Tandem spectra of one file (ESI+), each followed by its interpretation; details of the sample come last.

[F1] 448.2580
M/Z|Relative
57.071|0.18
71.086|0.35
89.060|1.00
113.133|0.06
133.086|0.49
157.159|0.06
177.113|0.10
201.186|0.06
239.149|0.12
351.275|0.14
Likely formula C18H38O9S ([M+NH4]+, ion C18H42NO9S+). Class: Organic sulfuric acids and derivatives. Observed at 1166 s.
Possible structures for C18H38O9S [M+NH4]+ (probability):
- 0.53 CCCCCCCCOCCOCCOCCOCCOCCOS(=O)(=O)O
- 0.47 none of these
Annotated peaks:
- 57.071 C4H9+
- 71.086 C5H11+
- 89.060 C4H9O2+
- 113.133 C8H17+
- 133.086 C6H13O3+
- 157.159 C10H21O+
- 177.113 C8H17O4+
- 201.186 C12H25O2+
- 351.275 C18H39O6+

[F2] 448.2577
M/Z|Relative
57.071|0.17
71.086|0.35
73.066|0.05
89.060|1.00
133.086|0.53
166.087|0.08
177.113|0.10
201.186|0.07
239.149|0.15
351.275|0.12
Likely formula C18H38O9S ([M+NH4]+, ion C18H42NO9S+). Class: Organic sulfuric acids and derivatives. Observed at 1166 s.
Possible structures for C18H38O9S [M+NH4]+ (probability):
- 0.53 CCCCCCCCOCCOCCOCCOCCOCCOS(=O)(=O)O
- 0.47 none of these
Annotated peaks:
- 57.071 C4H9+
- 71.086 C5H11+
- 73.066 C4H9O+
- 89.060 C4H9O2+
- 133.086 C6H13O3+
- 166.087 C9H12NO2+
- 177.113 C8H17O4+
- 201.186 C12H25O2+
- 351.275 C18H39O6+

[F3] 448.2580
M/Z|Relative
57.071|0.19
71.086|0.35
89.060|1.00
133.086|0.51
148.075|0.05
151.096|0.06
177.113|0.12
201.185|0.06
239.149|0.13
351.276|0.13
Likely formula C18H38O9S ([M+NH4]+, ion C18H42NO9S+). Class: Organic sulfuric acids and derivatives. Observed at 1167 s.
Possible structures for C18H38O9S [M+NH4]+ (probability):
- 0.53 CCCCCCCCOCCOCCOCCOCCOCCOS(=O)(=O)O
- 0.47 none of these
Annotated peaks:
- 57.071 C4H9+
- 71.086 C5H11+
- 89.060 C4H9O2+
- 133.086 C6H13O3+
- 177.113 C8H17O4+
- 201.185 C12H25O2+
- 351.276 C18H39O6+

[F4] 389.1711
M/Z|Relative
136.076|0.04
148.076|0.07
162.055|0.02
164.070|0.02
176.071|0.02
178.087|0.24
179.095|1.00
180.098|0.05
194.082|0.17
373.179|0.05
C20H25N2O6+ fits the precursor and fragments; [M+H]+ of C20H24N2O6. Structure not assigned. Observed at 1167 s.
Annotated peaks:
- 136.076 C8H10NO+
- 148.076 C9H10NO+
- 178.087 C10H12NO2+
- 179.095 C10H13NO2+•
- 194.082 C10H12NO3+

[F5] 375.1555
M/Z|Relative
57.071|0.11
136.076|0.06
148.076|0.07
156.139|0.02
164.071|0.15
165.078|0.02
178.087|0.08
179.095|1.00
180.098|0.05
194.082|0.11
C19H23N2O6+ fits the precursor and fragments; [M+H]+ of C19H22N2O6. Structure not assigned. Observed at 1166 s.
Annotated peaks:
- 57.071 C4H9+
- 136.076 C8H10NO+
- 148.076 C9H10NO+
- 164.071 C9H10NO2+
- 178.087 C10H12NO2+
- 179.095 C10H13NO2+•
- 194.082 C10H12NO3+

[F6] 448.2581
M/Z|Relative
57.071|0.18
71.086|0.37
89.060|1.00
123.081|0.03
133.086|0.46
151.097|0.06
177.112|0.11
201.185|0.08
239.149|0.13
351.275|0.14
Likely formula C18H38O9S ([M+NH4]+, ion C18H42NO9S+). Class: Organic sulfuric acids and derivatives. Observed at 1165 s.
Possible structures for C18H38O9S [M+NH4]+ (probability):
- 0.53 CCCCCCCCOCCOCCOCCOCCOCCOS(=O)(=O)O
- 0.47 none of these
Annotated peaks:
- 57.071 C4H9+
- 71.086 C5H11+
- 89.060 C4H9O2+
- 133.086 C6H13O3+
- 151.097 C6H15O4+
- 177.112 C8H17O4+
- 239.149 C10H23O6+

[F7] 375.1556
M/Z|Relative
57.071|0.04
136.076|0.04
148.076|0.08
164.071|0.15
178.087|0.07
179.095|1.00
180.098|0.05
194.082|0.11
Ion C19H23N2O6+; neutral C19H22N2O6, RDBE 10; structure open. Observed at 1164 s.
Annotated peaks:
- 136.076 C8H10NO+
- 148.076 C9H10NO+
- 164.071 C9H10NO2+
- 178.087 C10H12NO2+
- 179.095 C10H13NO2+•
- 194.082 C10H12NO3+

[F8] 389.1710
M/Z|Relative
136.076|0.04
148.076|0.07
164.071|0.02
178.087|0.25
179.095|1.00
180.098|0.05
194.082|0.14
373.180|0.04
Unassigned. Observed at 1165 s.

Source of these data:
Source given for the study: environmental samples
Study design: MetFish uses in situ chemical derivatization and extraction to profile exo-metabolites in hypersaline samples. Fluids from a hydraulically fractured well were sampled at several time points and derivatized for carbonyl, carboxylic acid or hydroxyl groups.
Run details: method: hydroxyl derivatization
Study: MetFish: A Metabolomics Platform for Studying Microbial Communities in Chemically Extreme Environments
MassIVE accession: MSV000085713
